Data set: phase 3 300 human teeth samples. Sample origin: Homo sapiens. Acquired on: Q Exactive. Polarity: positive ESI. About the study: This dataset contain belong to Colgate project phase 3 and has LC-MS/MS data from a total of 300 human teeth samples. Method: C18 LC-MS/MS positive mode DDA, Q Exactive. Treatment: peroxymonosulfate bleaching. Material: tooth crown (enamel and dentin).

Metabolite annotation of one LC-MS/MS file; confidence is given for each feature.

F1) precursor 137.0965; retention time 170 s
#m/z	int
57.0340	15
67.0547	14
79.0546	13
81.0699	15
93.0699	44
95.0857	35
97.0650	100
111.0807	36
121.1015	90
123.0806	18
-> The ion is C9H13O+.
Annotated peaks: 57.0340: C3H5O+ loss of C6H8; 67.0547: C5H7+ loss of C4H6O; 79.0546: C6H7+ loss of C3H6O; 81.0699: C6H9+ loss of C3H4O; 93.0699: C7H9+ loss of C2H4O; 95.0857: C7H11+ loss of C2H2O; 97.0650: C6H9O+ loss of C3H4; 111.0807: C7H11O+ loss of C2H2

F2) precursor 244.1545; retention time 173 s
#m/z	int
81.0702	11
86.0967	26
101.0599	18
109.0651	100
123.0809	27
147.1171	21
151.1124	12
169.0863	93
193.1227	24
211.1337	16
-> The ion is C12H22NO4+.
Annotated peaks: 81.0702: C6H9+; 101.0599: C5H9O2+; 109.0651: C7H9O+; 147.1171: C11H15+ loss of CH7NO4; 151.1124: C10H15O+ loss of C2H7NO3; 169.0863: C9H13O3+ loss of C3H9NO

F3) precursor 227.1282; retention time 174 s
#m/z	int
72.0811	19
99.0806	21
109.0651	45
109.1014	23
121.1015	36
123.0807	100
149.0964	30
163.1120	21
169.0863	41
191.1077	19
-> The ion is C12H19O4+.
Annotated peaks: 99.0806: C6H11O+; 109.0651: C7H9O+; 109.1014: C8H13+; 121.1015: C9H13+; 149.0964: C10H13O+ loss of C2H6O3; 163.1120: C11H15O+ loss of CH2O2 + H2O; 169.0863: C9H13O3+ loss of C3H6O; 191.1077: C12H15O2+ loss of 2 H2O

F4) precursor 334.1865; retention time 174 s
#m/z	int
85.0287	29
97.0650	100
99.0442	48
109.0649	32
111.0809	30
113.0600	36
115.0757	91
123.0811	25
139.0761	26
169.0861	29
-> Likely formula C15H24O7 ([M+NH4]+, ion C15H28NO7+).
Annotated peaks: 85.0287: C4H5O2+; 97.0650: C6H9O+; 99.0442: C5H7O2+; 109.0649: C7H9O+; 111.0809: C7H11O+; 113.0600: C6H9O2+; 115.0757: C6H11O2+; 139.0761: C8H11O2+; 169.0861: C9H13O3+

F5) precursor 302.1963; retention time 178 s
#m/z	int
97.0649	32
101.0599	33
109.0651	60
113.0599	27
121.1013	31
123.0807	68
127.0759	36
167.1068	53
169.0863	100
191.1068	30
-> The ion is C15H28NO5+.
Annotated peaks: 97.0649: C6H9O+; 101.0599: C5H9O2+; 109.0651: C7H9O+; 113.0599: C6H9O2+; 121.1013: C9H13+; 127.0759: C7H11O2+; 167.1068: C10H15O2+; 169.0863: C9H13O3+; 191.1068: C12H15O2+

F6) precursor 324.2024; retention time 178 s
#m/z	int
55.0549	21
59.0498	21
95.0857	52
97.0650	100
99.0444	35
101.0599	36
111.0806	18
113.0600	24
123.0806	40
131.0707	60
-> Likely formula C14H26O7 ([M+NH4]+, ion C14H30NO7+).
Annotated peaks: 55.0549: C4H7+; 59.0498: C3H7O+; 95.0857: C7H11+; 97.0650: C6H9O+; 99.0444: C5H7O2+; 101.0599: C5H9O2+; 111.0806: C7H11O+; 113.0600: C6H9O2+; 131.0707: C6H11O3+

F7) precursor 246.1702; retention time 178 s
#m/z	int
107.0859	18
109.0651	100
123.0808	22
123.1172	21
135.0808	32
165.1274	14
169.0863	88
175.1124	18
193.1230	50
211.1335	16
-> The ion is C12H24NO4+.
Annotated peaks: 107.0859: C8H11+; 109.0651: C7H9O+; 123.1172: C9H15+; 135.0808: C9H11O+; 165.1274: C11H17O+ loss of CH7NO3; 169.0863: C9H13O3+ loss of C3H11NO; 175.1124: C12H15O+ loss of H9NO3; 193.1230: C12H17O2+ loss of 2 H2O + NH3; 211.1335: C12H19O3+ loss of H2O + NH3

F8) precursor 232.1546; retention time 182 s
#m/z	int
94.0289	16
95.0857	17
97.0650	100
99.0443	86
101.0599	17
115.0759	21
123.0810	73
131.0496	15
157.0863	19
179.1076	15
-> The ion is C11H22NO4+.
Annotated peaks: 95.0857: C7H11+; 97.0650: C6H9O+; 99.0443: C5H7O2+; 101.0599: C5H9O2+; 115.0759: C6H11O2+; 157.0863: C8H13O3+ loss of C3H9NO; 179.1076: C11H15O2+ loss of 2 H2O + NH3
